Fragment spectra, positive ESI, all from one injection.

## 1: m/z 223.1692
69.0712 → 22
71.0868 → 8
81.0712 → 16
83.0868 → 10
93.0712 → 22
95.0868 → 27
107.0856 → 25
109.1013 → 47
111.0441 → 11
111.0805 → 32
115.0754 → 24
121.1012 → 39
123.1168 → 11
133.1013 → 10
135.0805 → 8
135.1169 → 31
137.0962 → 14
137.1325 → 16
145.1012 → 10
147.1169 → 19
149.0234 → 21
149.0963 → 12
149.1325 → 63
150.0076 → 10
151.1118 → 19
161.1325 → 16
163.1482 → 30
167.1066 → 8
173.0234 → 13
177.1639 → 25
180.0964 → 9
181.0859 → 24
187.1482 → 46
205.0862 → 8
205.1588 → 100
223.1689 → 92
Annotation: The ion is C14H23O2+. Estimated probability 1.00. tR 314 s.
Fragment ions: 107.0856: C8H11+; 109.1013: C8H13+; 111.0441: C6H7O2+; 111.0805: C7H11O+; 115.0754: C6H11O2+; 133.1013: C10H13+; 135.0805: C9H11O+; 135.1169: C10H15+; 137.0962: C9H13O+; 137.1325: C10H17+; 145.1012: C11H13+; 147.1169: C11H15+; 149.0963: C10H13O+; 149.1325: C11H17+; 151.1118: C10H15O+; 161.1325: C12H17+; 163.1482: C12H19+; 167.1066: C10H15O2+; 177.1639: C13H21+; 187.1482: C14H19+; 205.1588: C14H21O+; 223.1689: C14H23O2+ (precursor)

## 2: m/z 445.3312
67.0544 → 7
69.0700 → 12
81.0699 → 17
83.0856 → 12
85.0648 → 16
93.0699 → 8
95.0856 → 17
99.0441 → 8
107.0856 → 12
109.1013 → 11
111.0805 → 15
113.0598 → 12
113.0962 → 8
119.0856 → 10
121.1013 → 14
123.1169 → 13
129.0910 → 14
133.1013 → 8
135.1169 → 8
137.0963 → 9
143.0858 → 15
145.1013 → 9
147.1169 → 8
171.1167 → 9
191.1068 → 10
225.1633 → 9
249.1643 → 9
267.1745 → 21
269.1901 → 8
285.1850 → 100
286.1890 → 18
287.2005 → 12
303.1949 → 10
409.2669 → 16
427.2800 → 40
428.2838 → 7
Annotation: The ion is C28H45O4+. Class: Steroids and steroid derivatives. Estimated probability 0.99. tR 314 s.
Fragment ions: 67.0544: C5H7+; 69.0700: C5H9+; 81.0699: C6H9+; 83.0856: C6H11+; 85.0648: C5H9O+; 93.0699: C7H9+; 95.0856: C7H11+; 99.0441: C5H7O2+; 107.0856: C8H11+; 109.1013: C8H13+; 111.0805: C7H11O+; 113.0598: C6H9O2+; 113.0962: C7H13O+; 119.0856: C9H11+; 129.0910: C7H13O2+; 133.1013: C10H13+; 135.1169: C10H15+; 137.0963: C9H13O+; 143.0858: C11H11+; 145.1013: C11H13+; 147.1169: C11H15+; 171.1167: C13H15+; 191.1068: C12H15O2+; 225.1633: C17H21+; 269.1901: C19H25O+; 285.1850: C19H25O2+; 287.2005: C19H27O2+; 303.1949: C19H27O3+

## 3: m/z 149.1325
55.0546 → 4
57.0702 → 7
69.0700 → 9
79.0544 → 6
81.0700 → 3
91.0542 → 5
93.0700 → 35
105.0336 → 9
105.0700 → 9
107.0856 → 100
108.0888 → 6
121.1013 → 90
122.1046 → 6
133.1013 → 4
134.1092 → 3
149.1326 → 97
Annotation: The ion is C11H17+. Estimated probability 1.00. tR 314 s.
Fragment ions: 57.0702: C4H9+; 69.0700: C5H9+; 79.0544: C6H7+; 91.0542: C7H7+; 93.0700: C7H9+; 105.0700: C8H9+; 107.0856: C8H11+; 149.1326: C11H17+ (precursor)

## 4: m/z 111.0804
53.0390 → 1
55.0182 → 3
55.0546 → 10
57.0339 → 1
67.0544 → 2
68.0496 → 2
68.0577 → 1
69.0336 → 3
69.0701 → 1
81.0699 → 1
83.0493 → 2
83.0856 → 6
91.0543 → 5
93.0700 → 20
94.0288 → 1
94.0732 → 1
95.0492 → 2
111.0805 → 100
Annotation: The ion is C7H11O+. Estimated probability 1.00. Co-elutes with scan 1, which gives this ion as a fragment: possibly formed in the source. tR 315 s.
Fragment ions: 53.0390: C4H5+; 55.0182: C3H3O+; 55.0546: C4H7+; 67.0544: C5H7+; 69.0336: C4H5O+; 69.0701: C5H9+; 81.0699: C6H9+; 83.0493: C5H7O+; 83.0856: C6H11+; 93.0700: C7H9+; 95.0492: C6H7O+; 111.0805: C7H11O+ (precursor)

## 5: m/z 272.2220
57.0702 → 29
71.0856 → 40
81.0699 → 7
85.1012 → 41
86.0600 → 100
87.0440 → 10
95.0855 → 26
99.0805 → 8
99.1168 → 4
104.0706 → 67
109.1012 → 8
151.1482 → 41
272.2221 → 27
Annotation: The ion is C15H30NO3+. Class: Carboxylic acids and derivatives. Estimated probability 1.00. tR 315 s.
Fragment ions: 57.0702: C4H9+; 71.0856: C5H11+; 81.0699: C6H9+; 85.1012: C6H13+; 86.0600: C4H8NO+; 87.0440: C4H7O2+; 95.0855: C7H11+; 99.0805: C6H11O+; 104.0706: C4H10NO2+; 109.1012: C8H13+; 151.1482: C11H19+; 272.2221: C15H30NO3+ (precursor)

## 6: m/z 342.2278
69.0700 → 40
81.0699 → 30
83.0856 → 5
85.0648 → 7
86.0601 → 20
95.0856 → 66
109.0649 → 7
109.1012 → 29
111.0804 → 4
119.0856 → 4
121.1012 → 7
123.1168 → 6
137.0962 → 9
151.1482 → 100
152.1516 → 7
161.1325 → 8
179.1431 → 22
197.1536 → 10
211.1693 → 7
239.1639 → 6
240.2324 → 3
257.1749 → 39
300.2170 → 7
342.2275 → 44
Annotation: The ion is C18H32NO5+. Estimated probability 0.93. tR 316 s.
Fragment ions: 69.0700: C5H9+; 81.0699: C6H9+; 83.0856: C6H11+; 85.0648: C5H9O+; 86.0601: C4H8NO+; 95.0856: C7H11+; 109.0649: C7H9O+; 109.1012: C8H13+; 137.0962: C9H13O+; 151.1482: C11H19+; 161.1325: C12H17+; 179.1431: C12H19O+; 197.1536: C12H21O2+; 211.1693: C13H23O2+; 239.1639: C14H23O3+; 257.1749: C14H25O4+; 300.2170: C16H30NO4+; 342.2275: C18H32NO5+ (precursor)

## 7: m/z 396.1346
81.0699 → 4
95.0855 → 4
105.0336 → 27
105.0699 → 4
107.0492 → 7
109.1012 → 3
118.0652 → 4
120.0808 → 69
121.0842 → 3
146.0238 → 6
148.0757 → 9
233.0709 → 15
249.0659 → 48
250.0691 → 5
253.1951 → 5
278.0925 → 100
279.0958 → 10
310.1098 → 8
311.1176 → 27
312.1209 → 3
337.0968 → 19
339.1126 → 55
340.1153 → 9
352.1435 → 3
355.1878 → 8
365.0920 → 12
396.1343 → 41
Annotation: 6'-methyl-3-phenylspiro[oxirane-2,7'-quinazolino[3,2-a][1,4]benzodiazepine]-5',13'-dione, C24H17N3O3, [M+H]+, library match (level 2). SMILES CN1C(=O)c2ccccc2-n2c(nc3ccccc3c2=O)C12OC2c1ccccc1. Class: Organoheterocyclic compounds > Pyrimidodiazepines. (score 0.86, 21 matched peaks). tR 316 s.
Fragment ions: 105.0336: C7H5O+ benzoyl; 107.0492: C7H7O+; 118.0652: C8H8N+; 120.0808: C8H10N+; 148.0757: C9H10NO+; 233.0709: C15H9N2O+; 249.0659: C15H9N2O2+; 278.0925: C16H12N3O2+; 311.1176: C21H15N2O+; 337.0968: C22H13N2O2+; 339.1126: C22H15N2O2+; 365.0920: C23H13N2O3+; 396.1343: C24H18N3O3+ (precursor)

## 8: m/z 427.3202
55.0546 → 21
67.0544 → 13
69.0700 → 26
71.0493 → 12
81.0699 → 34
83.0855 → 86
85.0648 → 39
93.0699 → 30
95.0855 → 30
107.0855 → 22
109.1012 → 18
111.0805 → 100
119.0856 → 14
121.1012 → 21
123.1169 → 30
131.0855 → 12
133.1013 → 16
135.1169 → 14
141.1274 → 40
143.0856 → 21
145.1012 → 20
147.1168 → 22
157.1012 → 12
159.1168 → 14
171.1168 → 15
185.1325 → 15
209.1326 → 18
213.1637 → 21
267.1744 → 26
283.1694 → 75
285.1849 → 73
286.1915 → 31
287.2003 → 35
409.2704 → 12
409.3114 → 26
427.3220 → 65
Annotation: The ion is C28H43O3+. Class: Steroids and steroid derivatives. Estimated probability 0.94. tR 318 s.
Fragment ions: 55.0546: C4H7+; 67.0544: C5H7+; 69.0700: C5H9+; 71.0493: C4H7O+; 81.0699: C6H9+; 83.0855: C6H11+; 85.0648: C5H9O+; 93.0699: C7H9+; 95.0855: C7H11+; 107.0855: C8H11+; 109.1012: C8H13+; 111.0805: C7H11O+; 119.0856: C9H11+; 131.0855: C10H11+; 133.1013: C10H13+; 135.1169: C10H15+; 141.1274: C9H17O+; 143.0856: C11H11+; 145.1012: C11H13+; 147.1168: C11H15+; 157.1012: C12H13+; 159.1168: C12H15+; 171.1168: C13H15+; 185.1325: C14H17+; 209.1326: C16H17+; 213.1637: C16H21+; 267.1744: C19H23O+; 283.1694: C19H23O2+; 285.1849: C19H25O2+; 287.2003: C19H27O2+; 409.3114: C28H41O2+; 427.3220: C28H43O3+ (precursor)

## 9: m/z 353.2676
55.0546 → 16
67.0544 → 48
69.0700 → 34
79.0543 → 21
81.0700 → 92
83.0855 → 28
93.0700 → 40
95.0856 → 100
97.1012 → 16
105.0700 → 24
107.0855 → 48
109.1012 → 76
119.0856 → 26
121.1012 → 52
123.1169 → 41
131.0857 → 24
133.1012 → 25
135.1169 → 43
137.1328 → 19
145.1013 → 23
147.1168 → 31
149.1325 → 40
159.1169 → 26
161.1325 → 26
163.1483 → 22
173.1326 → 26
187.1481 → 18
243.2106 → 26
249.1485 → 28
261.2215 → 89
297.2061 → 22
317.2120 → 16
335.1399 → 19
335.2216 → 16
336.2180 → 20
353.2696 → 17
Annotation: Lipid MG 18:3 (C21H36O4, [M+H]+); chains and positions are not fixed. Estimated probability 0.92. tR 319 s.
Fragment ions: 55.0546: C4H7+; 67.0544: C5H7+; 69.0700: C5H9+; 79.0543: C6H7+; 81.0700: C6H9+; 83.0855: C6H11+; 93.0700: C7H9+; 95.0856: C7H11+; 97.1012: C7H13+; 105.0700: C8H9+; 107.0855: C8H11+; 109.1012: C8H13+; 119.0856: C9H11+; 131.0857: C10H11+; 133.1012: C10H13+; 135.1169: C10H15+; 137.1328: C10H17+; 145.1013: C11H13+; 147.1168: C11H15+; 149.1325: C11H17+; 159.1169: C12H15+; 161.1325: C12H17+; 163.1483: C12H19+; 173.1326: C13H17+; 187.1481: C14H19+; 243.2106: C18H27+; 261.2215: C18H29O+; 297.2061: C17H29O4+; 353.2696: C21H37O4+ (precursor)

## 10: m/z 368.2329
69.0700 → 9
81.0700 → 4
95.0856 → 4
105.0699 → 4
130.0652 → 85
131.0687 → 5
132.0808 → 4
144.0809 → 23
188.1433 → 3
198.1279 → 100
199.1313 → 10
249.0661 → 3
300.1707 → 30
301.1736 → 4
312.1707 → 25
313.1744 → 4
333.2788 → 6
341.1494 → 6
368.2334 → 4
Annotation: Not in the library, but it fragments like Tryprostatin B (CC(C)=CCc1[nH]c2ccccc2c1CC1NC(=O)C2CCCN2C1=O) offset by +16.0313 = +CH4. So [M+H]+ of C22H29N3O2. The scaffold is a hypothesis. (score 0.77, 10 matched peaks). tR 319 s.
Fragment ions: 69.0700: C5H9+; 130.0652: C9H8N+; 198.1279: C14H16N+; 300.1707: C17H22N3O2+; 312.1707: C18H22N3O2+; 368.2334: C22H30N3O2+ (precursor)

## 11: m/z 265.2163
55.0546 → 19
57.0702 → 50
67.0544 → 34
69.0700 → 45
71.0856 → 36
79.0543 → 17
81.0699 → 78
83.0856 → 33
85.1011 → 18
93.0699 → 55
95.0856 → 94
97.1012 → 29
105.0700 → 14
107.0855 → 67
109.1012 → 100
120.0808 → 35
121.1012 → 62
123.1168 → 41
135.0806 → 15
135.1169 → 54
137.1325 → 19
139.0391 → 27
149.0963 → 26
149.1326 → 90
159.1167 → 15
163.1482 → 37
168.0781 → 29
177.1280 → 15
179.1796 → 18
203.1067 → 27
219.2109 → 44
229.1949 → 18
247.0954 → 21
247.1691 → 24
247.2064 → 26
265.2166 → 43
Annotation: The ion is best explained as C17H29O2+. tR 320 s.
Fragment ions: 55.0546: C4H7+; 57.0702: C4H9+; 67.0544: C5H7+; 69.0700: C5H9+; 71.0856: C5H11+; 79.0543: C6H7+; 81.0699: C6H9+; 83.0856: C6H11+; 85.1011: C6H13+; 93.0699: C7H9+; 95.0856: C7H11+; 97.1012: C7H13+; 105.0700: C8H9+; 107.0855: C8H11+; 109.1012: C8H13+; 135.0806: C9H11O+; 135.1169: C10H15+; 137.1325: C10H17+; 149.0963: C10H13O+; 149.1326: C11H17+; 163.1482: C12H19+; 177.1280: C12H17O+; 179.1796: C13H23+; 219.2109: C16H27+; 229.1949: C17H25+; 247.2064: C17H27O+; 265.2166: C17H29O2+ (precursor)

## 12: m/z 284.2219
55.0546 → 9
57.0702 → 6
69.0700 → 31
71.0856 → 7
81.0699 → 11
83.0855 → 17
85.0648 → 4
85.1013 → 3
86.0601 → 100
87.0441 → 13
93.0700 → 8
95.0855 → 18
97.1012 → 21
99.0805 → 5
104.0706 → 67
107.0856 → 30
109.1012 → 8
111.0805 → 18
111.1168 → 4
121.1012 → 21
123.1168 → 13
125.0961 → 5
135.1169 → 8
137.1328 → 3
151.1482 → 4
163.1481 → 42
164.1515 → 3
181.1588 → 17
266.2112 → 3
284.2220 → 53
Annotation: The ion is C16H30NO3+. Class: Carboxylic acids and derivatives. Estimated probability 1.00. tR 320 s.
Fragment ions: 55.0546: C4H7+; 57.0702: C4H9+; 69.0700: C5H9+; 71.0856: C5H11+; 81.0699: C6H9+; 83.0855: C6H11+; 85.0648: C5H9O+; 86.0601: C4H8NO+; 87.0441: C4H7O2+; 93.0700: C7H9+; 95.0855: C7H11+; 97.1012: C7H13+; 99.0805: C6H11O+; 104.0706: C4H10NO2+; 107.0856: C8H11+; 109.1012: C8H13+; 111.0805: C7H11O+; 111.1168: C8H15+; 125.0961: C8H13O+; 135.1169: C10H15+; 163.1481: C12H19+; 181.1588: C12H21O+; 284.2220: C16H30NO3+ (precursor)

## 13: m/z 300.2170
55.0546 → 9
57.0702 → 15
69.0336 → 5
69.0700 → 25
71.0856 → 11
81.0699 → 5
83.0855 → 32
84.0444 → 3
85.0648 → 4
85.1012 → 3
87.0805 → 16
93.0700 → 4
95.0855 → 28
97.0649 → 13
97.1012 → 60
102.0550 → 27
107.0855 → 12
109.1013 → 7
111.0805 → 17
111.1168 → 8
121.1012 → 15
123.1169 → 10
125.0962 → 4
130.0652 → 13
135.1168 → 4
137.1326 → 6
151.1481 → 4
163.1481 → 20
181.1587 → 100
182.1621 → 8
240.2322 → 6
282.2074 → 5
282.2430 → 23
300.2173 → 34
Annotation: The ion is C16H30NO4+. Estimated probability 1.00. tR 320 s.
Fragment ions: 55.0546: C4H7+; 57.0702: C4H9+; 69.0336: C4H5O+; 69.0700: C5H9+; 71.0856: C5H11+; 81.0699: C6H9+; 83.0855: C6H11+; 85.0648: C5H9O+; 87.0805: C5H11O+; 95.0855: C7H11+; 97.0649: C6H9O+; 97.1012: C7H13+; 102.0550: C4H8NO2+; 107.0855: C8H11+; 109.1013: C8H13+; 111.0805: C7H11O+; 111.1168: C8H15+; 125.0962: C8H13O+; 130.0652: C9H8N+; 137.1326: C10H17+; 151.1481: C11H19+; 163.1481: C12H19+; 181.1587: C12H21O+; 282.2074: C16H28NO3+; 300.2173: C16H30NO4+ (precursor)

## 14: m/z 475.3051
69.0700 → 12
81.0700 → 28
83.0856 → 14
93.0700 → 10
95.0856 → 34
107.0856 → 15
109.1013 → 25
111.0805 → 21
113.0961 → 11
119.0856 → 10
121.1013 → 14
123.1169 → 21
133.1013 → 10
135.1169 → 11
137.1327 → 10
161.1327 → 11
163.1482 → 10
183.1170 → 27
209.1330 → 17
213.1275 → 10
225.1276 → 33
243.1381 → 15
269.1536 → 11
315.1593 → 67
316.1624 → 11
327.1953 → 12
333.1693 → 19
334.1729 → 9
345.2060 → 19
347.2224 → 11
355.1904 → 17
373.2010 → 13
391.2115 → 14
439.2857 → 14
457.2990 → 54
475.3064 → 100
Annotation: The ion is C28H43O6+. Estimated probability 0.98. tR 321 s.
Fragment ions: 69.0700: C5H9+; 81.0700: C6H9+; 83.0856: C6H11+; 93.0700: C7H9+; 95.0856: C7H11+; 107.0856: C8H11+; 109.1013: C8H13+; 111.0805: C7H11O+; 113.0961: C7H13O+; 119.0856: C9H11+; 133.1013: C10H13+; 135.1169: C10H15+; 137.1327: C10H17+; 161.1327: C12H17+; 163.1482: C12H19+; 183.1170: C14H15+; 209.1330: C16H17+; 213.1275: C15H17O+; 225.1276: C16H17O+; 243.1381: C16H19O2+; 269.1536: C18H21O2+; 315.1593: C19H23O4+; 327.1953: C21H27O3+; 333.1693: C19H25O5+; 345.2060: C21H29O4+; 347.2224: C21H31O4+; 373.2010: C22H29O5+; 391.2115: C22H31O6+; 439.2857: C28H39O4+; 475.3064: C28H43O6+ (precursor)

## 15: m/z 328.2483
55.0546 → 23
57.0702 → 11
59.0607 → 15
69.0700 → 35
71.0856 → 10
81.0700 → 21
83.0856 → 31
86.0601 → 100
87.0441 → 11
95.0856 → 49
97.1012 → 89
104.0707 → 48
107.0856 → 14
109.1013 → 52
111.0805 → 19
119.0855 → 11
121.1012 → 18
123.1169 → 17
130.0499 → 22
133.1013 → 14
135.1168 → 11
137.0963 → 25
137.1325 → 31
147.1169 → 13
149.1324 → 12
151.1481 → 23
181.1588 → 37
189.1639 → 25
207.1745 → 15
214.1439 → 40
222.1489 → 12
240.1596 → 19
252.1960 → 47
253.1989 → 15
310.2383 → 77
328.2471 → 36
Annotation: Likely formula C18H33NO4 ([M+H]+, ion C18H34NO4+). Estimated probability 0.81. tR 321 s.
Fragment ions: 55.0546: C4H7+; 57.0702: C4H9+; 69.0700: C5H9+; 71.0856: C5H11+; 81.0700: C6H9+; 83.0856: C6H11+; 86.0601: C4H8NO+; 87.0441: C4H7O2+; 95.0856: C7H11+; 97.1012: C7H13+; 104.0707: C4H10NO2+; 107.0856: C8H11+; 109.1013: C8H13+; 111.0805: C7H11O+; 119.0855: C9H11+; 130.0499: C5H8NO3+; 133.1013: C10H13+; 135.1168: C10H15+; 137.0963: C9H13O+; 137.1325: C10H17+; 147.1169: C11H15+; 149.1324: C11H17+; 151.1481: C11H19+; 181.1588: C12H21O+; 207.1745: C14H23O+; 214.1439: C11H20NO3+; 240.1596: C13H22NO3+; 252.1960: C15H26NO2+; 310.2383: C18H32NO3+; 328.2471: C18H34NO4+ (precursor)

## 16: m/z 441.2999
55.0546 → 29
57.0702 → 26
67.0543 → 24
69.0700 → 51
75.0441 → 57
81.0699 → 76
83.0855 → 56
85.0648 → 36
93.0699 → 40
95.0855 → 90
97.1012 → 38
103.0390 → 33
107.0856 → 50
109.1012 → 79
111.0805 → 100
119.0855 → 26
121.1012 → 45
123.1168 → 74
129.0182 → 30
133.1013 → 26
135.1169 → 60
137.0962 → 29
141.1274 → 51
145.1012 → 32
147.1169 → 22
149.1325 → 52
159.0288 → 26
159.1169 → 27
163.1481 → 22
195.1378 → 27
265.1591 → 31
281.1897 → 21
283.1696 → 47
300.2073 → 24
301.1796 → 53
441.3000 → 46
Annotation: The ion is C28H41O4+. Estimated probability 0.94. tR 324 s.
Fragment ions: 55.0546: C4H7+; 57.0702: C4H9+; 67.0543: C5H7+; 69.0700: C5H9+; 75.0441: C3H7O2+; 81.0699: C6H9+; 83.0855: C6H11+; 85.0648: C5H9O+; 93.0699: C7H9+; 95.0855: C7H11+; 97.1012: C7H13+; 103.0390: C4H7O3+; 107.0856: C8H11+; 109.1012: C8H13+; 111.0805: C7H11O+; 119.0855: C9H11+; 129.0182: C5H5O4+; 133.1013: C10H13+; 135.1169: C10H15+; 137.0962: C9H13O+; 141.1274: C9H17O+; 145.1012: C11H13+; 147.1169: C11H15+; 149.1325: C11H17+; 159.1169: C12H15+; 163.1481: C12H19+; 195.1378: C12H19O2+; 265.1591: C19H21O+; 281.1897: C20H25O+; 283.1696: C19H23O2+; 301.1796: C19H25O3+; 441.3000: C28H41O4+ (precursor)

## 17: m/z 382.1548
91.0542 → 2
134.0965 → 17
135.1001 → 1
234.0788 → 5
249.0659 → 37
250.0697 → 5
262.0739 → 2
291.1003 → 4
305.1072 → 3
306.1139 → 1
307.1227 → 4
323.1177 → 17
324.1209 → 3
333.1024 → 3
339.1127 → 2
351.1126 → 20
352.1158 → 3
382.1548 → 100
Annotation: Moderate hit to Benzomalvin-A, CN1C(=O)c2ccccc2-n2c(nc3ccccc3c2=O)C1Cc1ccccc1; C24H19N3O2 as [M+H]+. The formula is firmer than the structure. Belongs to Organoheterocyclic compounds > Pyrimidodiazepines. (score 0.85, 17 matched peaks). tR 324 s.
Fragment ions: 134.0965: C9H12N+; 234.0788: C15H10N2O+•; 249.0659: C15H9N2O2+; 305.1072: C22H13N2+; 307.1227: C22H15N2+; 323.1177: C22H15N2O+; 333.1024: C23H13N2O+; 351.1126: C23H15N2O2+; 382.1548: C24H20N3O2+ (precursor)

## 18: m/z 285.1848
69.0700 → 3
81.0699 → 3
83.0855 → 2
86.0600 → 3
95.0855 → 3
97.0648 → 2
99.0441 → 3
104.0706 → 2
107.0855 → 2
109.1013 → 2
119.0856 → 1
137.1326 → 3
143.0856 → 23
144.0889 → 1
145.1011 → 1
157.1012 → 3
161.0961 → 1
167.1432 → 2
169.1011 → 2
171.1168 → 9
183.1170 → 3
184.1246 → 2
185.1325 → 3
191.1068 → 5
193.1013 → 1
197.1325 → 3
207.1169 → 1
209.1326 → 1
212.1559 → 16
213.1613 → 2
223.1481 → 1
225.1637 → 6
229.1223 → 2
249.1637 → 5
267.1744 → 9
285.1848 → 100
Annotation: The ion is C19H25O2+. Estimated probability 0.96. tR 324 s.
Fragment ions: 69.0700: C5H9+; 81.0699: C6H9+; 83.0855: C6H11+; 95.0855: C7H11+; 97.0648: C6H9O+; 99.0441: C5H7O2+; 107.0855: C8H11+; 109.1013: C8H13+; 119.0856: C9H11+; 137.1326: C10H17+; 143.0856: C11H11+; 145.1011: C11H13+; 157.1012: C12H13+; 161.0961: C11H13O+; 167.1432: C11H19O+; 169.1011: C13H13+; 171.1168: C13H15+; 183.1170: C14H15+; 185.1325: C14H17+; 191.1068: C12H15O2+; 197.1325: C15H17+; 207.1169: C16H15+; 209.1326: C16H17+; 212.1559: C16H20+•; 223.1481: C17H19+; 225.1637: C17H21+; 229.1223: C15H17O2+; 249.1637: C19H21+; 267.1744: C19H23O+; 285.1848: C19H25O2+ (precursor)

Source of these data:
Organism or sample type: Alternaria
MS platform: Q Exactive
Preparation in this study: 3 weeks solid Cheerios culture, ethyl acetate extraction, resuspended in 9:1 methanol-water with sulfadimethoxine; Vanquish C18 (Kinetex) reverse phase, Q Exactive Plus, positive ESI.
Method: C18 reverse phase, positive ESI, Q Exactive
Material: fungal culture extract
Time: 3 weeks
Extract: ethyl acetate
Dataset: Chemical and Genetic Fungal Diversity
Keywords: LCMS, ALTERNARIA
